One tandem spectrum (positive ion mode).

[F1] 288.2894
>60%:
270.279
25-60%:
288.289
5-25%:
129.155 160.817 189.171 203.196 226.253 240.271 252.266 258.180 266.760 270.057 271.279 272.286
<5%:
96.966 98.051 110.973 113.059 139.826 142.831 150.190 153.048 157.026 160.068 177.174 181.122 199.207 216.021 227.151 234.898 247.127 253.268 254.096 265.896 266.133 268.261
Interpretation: Composition C17H38NO2+; not identified further. Confidence 0.98. Eluted at 5.7 min.

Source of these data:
Source: Homo sapiens
Mass spectrometer: maXis
Method: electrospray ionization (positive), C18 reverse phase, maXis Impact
Clinical group: healthy
Material: skin swab
Extract: ethanol-water (1:1)
Data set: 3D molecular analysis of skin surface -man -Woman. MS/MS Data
